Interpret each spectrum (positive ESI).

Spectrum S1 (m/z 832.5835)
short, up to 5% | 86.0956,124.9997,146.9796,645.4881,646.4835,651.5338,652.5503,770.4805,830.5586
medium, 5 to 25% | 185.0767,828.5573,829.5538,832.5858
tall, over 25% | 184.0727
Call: Ion C48H83NO8P+, likely [M+H]+ of C48H82NO8P; structure open. Class: Glycerophospholipids. Estimated probability 0.96. Elutes at 676 s.

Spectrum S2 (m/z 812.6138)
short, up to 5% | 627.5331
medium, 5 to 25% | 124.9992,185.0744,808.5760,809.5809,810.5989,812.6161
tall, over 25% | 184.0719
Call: phosphatidylcholine; PC 38:3; C46H86NO8P; [M+H]+. Elutes at 680 s.

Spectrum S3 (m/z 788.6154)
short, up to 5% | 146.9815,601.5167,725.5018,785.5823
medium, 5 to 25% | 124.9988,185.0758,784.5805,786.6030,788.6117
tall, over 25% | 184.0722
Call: Ion C44H87NO8P+, likely [M+H]+ of C44H86NO8P; structure open. Class: Glycerophospholipids. Estimated probability 0.95. Elutes at 699 s.

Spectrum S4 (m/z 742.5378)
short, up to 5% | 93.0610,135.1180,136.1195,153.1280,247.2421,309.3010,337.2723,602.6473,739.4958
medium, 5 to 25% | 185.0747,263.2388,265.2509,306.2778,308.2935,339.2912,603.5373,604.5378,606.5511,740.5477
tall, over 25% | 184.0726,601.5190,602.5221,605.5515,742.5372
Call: Ion formula C41H77NO8P+; adduct and structure open. Class: Glycerophospholipids. Estimated probability 0.98. Elutes at 700 s.

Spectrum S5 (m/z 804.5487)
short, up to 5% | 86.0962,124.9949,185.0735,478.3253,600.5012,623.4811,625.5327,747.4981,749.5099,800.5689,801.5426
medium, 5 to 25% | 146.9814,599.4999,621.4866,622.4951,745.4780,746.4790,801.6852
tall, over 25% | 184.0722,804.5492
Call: Lipid PC 38:7 (C46H78NO8P, [M+H]+); chains and positions are not fixed. Estimated probability 0.92. Elutes at 703 s.

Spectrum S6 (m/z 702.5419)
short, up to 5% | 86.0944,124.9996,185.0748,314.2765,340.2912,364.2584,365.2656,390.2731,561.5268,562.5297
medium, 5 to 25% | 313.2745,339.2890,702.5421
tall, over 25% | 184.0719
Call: Ion formula C39H77NO7P+; adduct and structure open. Class: Glycerophospholipids. Estimated probability 0.96. Elutes at 710 s.

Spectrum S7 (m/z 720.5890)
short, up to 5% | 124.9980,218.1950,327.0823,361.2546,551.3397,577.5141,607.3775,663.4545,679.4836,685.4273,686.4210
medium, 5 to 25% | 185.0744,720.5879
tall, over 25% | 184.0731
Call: [M+H]+ of PC O-32:0, C40H82NO7P (rule-based lipid annotation). Elutes at 736 s.

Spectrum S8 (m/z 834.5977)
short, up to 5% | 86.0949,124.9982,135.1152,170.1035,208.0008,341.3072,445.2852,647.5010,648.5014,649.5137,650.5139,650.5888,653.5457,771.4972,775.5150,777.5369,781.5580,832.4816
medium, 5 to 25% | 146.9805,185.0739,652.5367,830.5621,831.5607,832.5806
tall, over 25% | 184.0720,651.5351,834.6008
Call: Lipid PC 40:6 (C48H84NO8P, [M+H]+); chains and positions are not fixed. Estimated probability 0.92. Elutes at 741 s.

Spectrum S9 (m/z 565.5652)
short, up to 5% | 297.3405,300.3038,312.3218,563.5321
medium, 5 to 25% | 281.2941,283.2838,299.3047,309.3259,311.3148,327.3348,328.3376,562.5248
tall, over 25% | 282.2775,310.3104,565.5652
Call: Ion C36H73N2O2+, likely [M+H]+ of C36H72N2O2; structure open. Estimated probability 0.97. Elutes at 754 s.
Possible structures for C36H72N2O2 [M+H]+ (probability): N-[2-(hexadecanoylamino)ethyl]octadecanamide, CCCCCCCCCCCCCCCCCC(=O)NCCNC(=O)CCCCCCCCCCCCCCC 53%; other 47%

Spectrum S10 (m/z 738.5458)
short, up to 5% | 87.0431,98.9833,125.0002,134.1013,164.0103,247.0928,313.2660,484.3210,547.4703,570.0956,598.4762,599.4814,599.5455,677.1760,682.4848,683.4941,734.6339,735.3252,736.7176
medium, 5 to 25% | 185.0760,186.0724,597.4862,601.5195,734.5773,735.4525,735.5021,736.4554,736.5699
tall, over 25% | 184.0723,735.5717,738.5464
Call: Level 3: PC O-34:5 | C42H76NO7P | [M+H]+. Elutes at 757 s.

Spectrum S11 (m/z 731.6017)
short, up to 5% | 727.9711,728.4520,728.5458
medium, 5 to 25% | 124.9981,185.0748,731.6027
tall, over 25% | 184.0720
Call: [M+H]+ of SM 36:1;O2, C41H83N2O6P (rule-based lipid annotation). Elutes at 772 s.

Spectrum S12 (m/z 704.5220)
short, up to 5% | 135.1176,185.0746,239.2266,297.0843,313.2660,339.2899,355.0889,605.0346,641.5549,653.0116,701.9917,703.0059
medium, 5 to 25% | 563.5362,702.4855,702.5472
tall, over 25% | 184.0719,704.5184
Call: Fragments are those of a phosphatidylcholine. Mass fits PC 30:1, C38H74NO8P, as [M+H]+. Sum composition; the individual chains are not resolved. Elutes at 775 s.

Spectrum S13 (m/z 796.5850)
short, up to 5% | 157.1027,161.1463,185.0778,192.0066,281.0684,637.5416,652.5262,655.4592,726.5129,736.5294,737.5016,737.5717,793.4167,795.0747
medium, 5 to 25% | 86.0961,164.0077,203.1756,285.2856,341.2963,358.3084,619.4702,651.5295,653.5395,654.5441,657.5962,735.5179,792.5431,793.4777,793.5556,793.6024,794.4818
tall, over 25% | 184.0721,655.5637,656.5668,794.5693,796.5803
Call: Ion formula C45H83NO8P+; adduct and structure open. Class: Glycerophospholipids. Estimated probability 0.92. Elutes at 776 s.

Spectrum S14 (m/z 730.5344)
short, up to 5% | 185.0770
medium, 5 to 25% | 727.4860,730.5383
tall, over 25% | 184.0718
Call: PC 32:2, C40H76NO8P, [M+H]+; phosphatidylcholine by its class-specific fragments. Elutes at 781 s.

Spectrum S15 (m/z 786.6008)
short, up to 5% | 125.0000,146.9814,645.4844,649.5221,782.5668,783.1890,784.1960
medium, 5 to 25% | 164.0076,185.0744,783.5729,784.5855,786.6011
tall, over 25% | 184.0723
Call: Ion formula C44H85NO8P+; adduct and structure open. Class: Glycerophospholipids. Estimated probability 1.00. Elutes at 783 s.

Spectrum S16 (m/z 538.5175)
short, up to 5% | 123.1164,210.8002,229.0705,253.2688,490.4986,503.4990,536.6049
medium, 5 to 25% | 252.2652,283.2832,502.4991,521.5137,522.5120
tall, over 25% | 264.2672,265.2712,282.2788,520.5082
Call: Fragments are those of a ceramide. Mass fits Cer 18:1;O2/16:0, C34H67NO3, as [M+H]+. Double-bond positions are not determined. Elutes at 784 s.

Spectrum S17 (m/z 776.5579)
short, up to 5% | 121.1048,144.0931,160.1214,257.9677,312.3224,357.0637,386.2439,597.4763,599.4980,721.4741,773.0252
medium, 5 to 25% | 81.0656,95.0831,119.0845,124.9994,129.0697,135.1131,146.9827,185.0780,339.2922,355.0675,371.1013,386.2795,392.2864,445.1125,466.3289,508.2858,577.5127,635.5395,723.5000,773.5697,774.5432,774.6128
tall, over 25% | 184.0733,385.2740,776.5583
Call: Ion formula C45H79NO7P+; adduct and structure open. Class: Glycerophospholipids. Estimated probability 0.98. Elutes at 788 s.

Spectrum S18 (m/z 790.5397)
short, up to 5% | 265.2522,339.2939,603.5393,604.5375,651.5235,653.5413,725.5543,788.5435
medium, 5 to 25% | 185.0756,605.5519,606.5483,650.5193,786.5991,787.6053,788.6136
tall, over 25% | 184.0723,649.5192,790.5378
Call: Ion formula C45H77NO8P+; adduct and structure open. Class: Glycerophospholipids. Estimated probability 1.00. Elutes at 791 s.

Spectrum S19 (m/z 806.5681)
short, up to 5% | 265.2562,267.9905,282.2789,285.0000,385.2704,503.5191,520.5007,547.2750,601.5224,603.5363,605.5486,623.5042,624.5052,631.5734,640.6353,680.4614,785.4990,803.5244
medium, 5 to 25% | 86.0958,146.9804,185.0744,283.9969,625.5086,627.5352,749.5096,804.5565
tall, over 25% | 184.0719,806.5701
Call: Ion C46H81NO8P+, likely [M+H]+ of C46H80NO8P; structure open. Class: Glycerophospholipids. Estimated probability 0.90. Elutes at 793 s.

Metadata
Organism: Mus musculus
Acquired on: Bruker impact HD (Q-TOF)
Study design: Maternal and fetal metabolites of pregnant mice at embryonic day 16.5 were profiled by LC-MS.
Time: embryonic day 16.5
Dataset: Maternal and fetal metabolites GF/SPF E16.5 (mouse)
